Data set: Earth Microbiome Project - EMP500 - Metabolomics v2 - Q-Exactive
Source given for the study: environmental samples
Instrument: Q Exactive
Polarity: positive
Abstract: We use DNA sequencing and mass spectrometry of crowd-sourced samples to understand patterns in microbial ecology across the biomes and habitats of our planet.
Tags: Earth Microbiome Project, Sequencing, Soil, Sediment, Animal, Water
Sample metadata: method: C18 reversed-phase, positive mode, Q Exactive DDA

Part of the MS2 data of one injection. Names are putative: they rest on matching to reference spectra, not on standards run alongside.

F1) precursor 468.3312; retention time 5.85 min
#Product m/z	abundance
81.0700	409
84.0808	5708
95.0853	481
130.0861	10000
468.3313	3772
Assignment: Tentative composition C26H46NO6+.
Peak assignments: m/z 81.0700 C6H9+; m/z 84.0808 C5H10N+; m/z 95.0853 C7H11+; m/z 130.0861 C6H12NO2+; m/z 468.3313 C26H46NO6+ (precursor)

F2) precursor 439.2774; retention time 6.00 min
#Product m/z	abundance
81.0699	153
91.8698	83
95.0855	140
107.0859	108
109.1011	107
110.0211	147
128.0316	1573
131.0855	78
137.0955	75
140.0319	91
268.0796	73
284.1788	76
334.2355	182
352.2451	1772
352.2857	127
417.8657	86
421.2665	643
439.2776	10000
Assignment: Ion C21H40N2NaO6+, likely [M+Na]+ of C21H40N2O6; structure open. Class: Carboxylic acids and derivatives.
Peak assignments: m/z 81.0699 C6H9+; m/z 95.0855 C7H11+; m/z 107.0859 C8H11+; m/z 109.1011 C8H13+; m/z 110.0211 C3H5NNaO2+; m/z 128.0316 C3H7NNaO3+; m/z 131.0855 C10H11+; m/z 137.0955 C9H13O+; m/z 140.0319 C4H7NNaO3+; m/z 268.0796 C10H15NNaO6+ (C11H25N lost); m/z 334.2355 C18H33NNaO3+ (C3H7NO3 lost); m/z 352.2451 C18H35NNaO4+ (C3H5NO2 lost); m/z 352.2857 C21H38NO3+ (H2NNaO3 lost); m/z 421.2665 C21H38N2NaO5+ (H2O lost); m/z 439.2776 C21H40N2NaO6+ (precursor)
Structure candidates for C21H40N2O6 [M+Na]+, most likely first: CCCCCCCCCCCCCC(O)CC(=O)NCC(=O)NC(CO)C(=O)O (in silico): 0.07; CC(C)CCCCCCCCCCC(O)CC(=O)NCC(=O)NC(CO)C(=O)O (in silico): 0.05; none of these: 0.88

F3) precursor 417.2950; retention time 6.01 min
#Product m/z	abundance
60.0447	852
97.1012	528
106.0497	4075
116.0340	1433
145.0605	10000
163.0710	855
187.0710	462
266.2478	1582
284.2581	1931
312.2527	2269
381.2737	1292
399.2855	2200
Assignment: Ion C21H41N2O6+, likely [M+H]+ of C21H40N2O6; structure open. Class: Carboxylic acids and derivatives.
Peak assignments: m/z 60.0447 C2H6NO+; m/z 97.1012 C7H13+; m/z 106.0497 C3H8NO3+; m/z 116.0340 C4H6NO3+; m/z 145.0605 C5H9N2O3+; m/z 163.0710 C5H11N2O4+; m/z 187.0710 C7H11N2O4+; m/z 266.2478 C17H32NO+ (C4H9NO5 lost); m/z 284.2581 C17H34NO2+ (C4H7NO4 lost); m/z 312.2527 C18H34NO3+ (C3H7NO3 lost); m/z 381.2737 C21H37N2O4+ (2 H2O lost); m/z 399.2855 C21H39N2O5+ (H2O lost)
Structure candidates for C21H40N2O6 [M+H]+, most likely first: CCCCCCCCCCCCCC(O)CC(=O)NCC(=O)NC(CO)C(=O)O (in silico): 0.15; CC(C)CCCCCCCCCCC(O)CC(=O)NCC(=O)NC(CO)C(=O)O (in silico): 0.06; none of these: 0.79

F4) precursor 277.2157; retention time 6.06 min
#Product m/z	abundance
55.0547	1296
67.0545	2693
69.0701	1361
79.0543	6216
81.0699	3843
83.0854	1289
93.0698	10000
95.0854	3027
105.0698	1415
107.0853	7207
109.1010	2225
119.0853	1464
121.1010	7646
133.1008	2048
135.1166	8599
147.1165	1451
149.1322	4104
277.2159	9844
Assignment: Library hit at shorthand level: FA 18:3;O | C18H30O3 | [M+H-H2O]+.
Peak assignments: m/z 55.0547 C4H7+; m/z 67.0545 C5H7+; m/z 69.0701 C5H9+; m/z 79.0543 C6H7+ (C12H22O2 lost); m/z 81.0699 C6H9+ (C12H20O2 lost); m/z 83.0854 C6H11+ (C12H18O2 lost); m/z 93.0698 C7H9+ (C11H20O2 lost); m/z 95.0854 C7H11+ (C11H18O2 lost); m/z 105.0698 C8H9+ (C10H20O2 lost); m/z 107.0853 C8H11+ (C10H18O2 lost); m/z 109.1010 C8H13+ (C10H16O2 lost); m/z 119.0853 C9H11+ (C9H18O2 lost); m/z 121.1010 C9H13+ (C9H16O2 lost); m/z 133.1008 C10H13+ (C8H16O2 lost); m/z 135.1166 C10H15+ (C8H14O2 lost); m/z 147.1165 C11H15+ (C7H14O2 lost); m/z 149.1322 C11H17+ (C7H12O2 lost); m/z 277.2159 C18H29O2+ (precursor)

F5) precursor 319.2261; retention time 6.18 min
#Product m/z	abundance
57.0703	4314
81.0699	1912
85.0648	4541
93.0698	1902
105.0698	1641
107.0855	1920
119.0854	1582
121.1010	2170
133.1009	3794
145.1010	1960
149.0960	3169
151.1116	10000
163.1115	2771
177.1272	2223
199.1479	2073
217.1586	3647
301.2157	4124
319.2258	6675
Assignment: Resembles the [M+H-H2O]+ spectrum of FA 20:4;O (m/z 303.2319); the precursor differs by +O. That gives C20H31O3+. The link is tentative.
Peak assignments: m/z 57.0703 C4H9+; m/z 81.0699 C6H9+; m/z 85.0648 C5H9O+; m/z 93.0698 C7H9+; m/z 105.0698 C8H9+; m/z 107.0855 C8H11+; m/z 119.0854 C9H11+; m/z 121.1010 C9H13+ (C11H18O3 lost); m/z 133.1009 C10H13+ (C10H18O3 lost); m/z 145.1010 C11H13+ (C9H18O3 lost); m/z 149.0960 C10H13O+ (C10H18O2 lost); m/z 151.1116 C10H15O+ (C10H16O2 lost); m/z 163.1115 C11H15O+ (C9H16O2 lost); m/z 177.1272 C12H17O+ (C8H14O2 lost); m/z 217.1586 C15H21O+ (C5H10O2 lost); m/z 301.2157 C20H29O2+ (H2O lost); m/z 319.2258 C20H31O3+ (precursor)

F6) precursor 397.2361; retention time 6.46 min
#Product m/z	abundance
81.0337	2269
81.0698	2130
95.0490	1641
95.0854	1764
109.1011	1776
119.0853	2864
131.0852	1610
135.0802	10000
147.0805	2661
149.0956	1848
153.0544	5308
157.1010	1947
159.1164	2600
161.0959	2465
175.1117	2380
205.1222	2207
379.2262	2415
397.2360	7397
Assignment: Composition C25H33O4+; not identified further.
Peak assignments: m/z 81.0337 C5H5O+; m/z 81.0698 C6H9+; m/z 95.0490 C6H7O+; m/z 95.0854 C7H11+; m/z 109.1011 C8H13+; m/z 119.0853 C9H11+; m/z 131.0852 C10H11+; m/z 135.0802 C9H11O+; m/z 147.0805 C10H11O+; m/z 149.0956 C10H13O+; m/z 153.0544 C8H9O3+; m/z 157.1010 C12H13+; m/z 159.1164 C12H15+; m/z 161.0959 C11H13O+; m/z 175.1117 C12H15O+; m/z 205.1222 C13H17O2+ (C12H16O2 lost); m/z 379.2262 C25H31O3+ (H2O lost); m/z 397.2360 C25H33O4+ (precursor)
Structure candidates for C25H32O4 [M+H]+, most likely first: CC(=CC=CC1(C)CCCc2ccoc21)CCCC(C)C=C1OC(=O)C(C)=C1O: 0.13; CC(C=CC=C(C)CCCC(C)C=C1OC(=O)C(C)=C1O)=CCCc1ccoc1 (in silico): 0.05; Ircinianin, CC(=CC1C=C(C)C2CCC(C)C2C12OC(=O)C(C)=C2O)CCCc1ccoc1: 0.04; none of these: 0.78

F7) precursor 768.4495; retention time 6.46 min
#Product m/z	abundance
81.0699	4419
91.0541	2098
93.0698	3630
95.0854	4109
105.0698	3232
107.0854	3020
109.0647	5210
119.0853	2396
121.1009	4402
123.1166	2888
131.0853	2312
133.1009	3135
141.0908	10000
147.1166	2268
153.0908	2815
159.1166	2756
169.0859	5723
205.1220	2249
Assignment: Formula C40H62O13 ([M+NH4]+), rings plus double bonds: 10. No structure assigned.
Peak assignments: m/z 81.0699 C6H9+; m/z 91.0541 C7H7+; m/z 93.0698 C7H9+; m/z 95.0854 C7H11+; m/z 105.0698 C8H9+; m/z 107.0854 C8H11+; m/z 109.0647 C7H9O+; m/z 119.0853 C9H11+; m/z 121.1009 C9H13+; m/z 123.1166 C9H15+; m/z 131.0853 C10H11+; m/z 133.1009 C10H13+; m/z 141.0908 C8H13O2+; m/z 147.1166 C11H15+; m/z 153.0908 C9H13O2+; m/z 159.1166 C12H15+; m/z 169.0859 C9H13O3+; m/z 205.1220 C13H17O2+

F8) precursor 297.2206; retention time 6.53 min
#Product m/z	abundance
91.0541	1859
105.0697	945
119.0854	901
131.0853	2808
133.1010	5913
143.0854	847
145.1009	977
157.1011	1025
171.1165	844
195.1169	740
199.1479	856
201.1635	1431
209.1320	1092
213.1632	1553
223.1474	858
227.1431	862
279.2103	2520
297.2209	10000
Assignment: Composition C21H29O+; not identified further.
Peak assignments: m/z 91.0541 C7H7+; m/z 105.0697 C8H9+ (C13H20O lost); m/z 119.0854 C9H11+ (C12H18O lost); m/z 131.0853 C10H11+ (C11H18O lost); m/z 133.1010 C10H13+ (C11H16O lost); m/z 143.0854 C11H11+ (C10H18O lost); m/z 145.1009 C11H13+ (C10H16O lost); m/z 157.1011 C12H13+ (C9H16O lost); m/z 171.1165 C13H15+ (C8H14O lost); m/z 195.1169 C15H15+ (C6H14O lost); m/z 199.1479 C15H19+ (C6H10O lost); m/z 201.1635 C15H21+ (C6H8O lost); m/z 209.1320 C16H17+ (C5H12O lost); m/z 213.1632 C16H21+ (C5H8O lost); m/z 223.1474 C17H19+ (C4H10O lost); m/z 227.1431 C16H19O+ (C5H10 lost); m/z 279.2103 C21H27+ (H2O lost); m/z 297.2209 C21H29O+ (precursor)
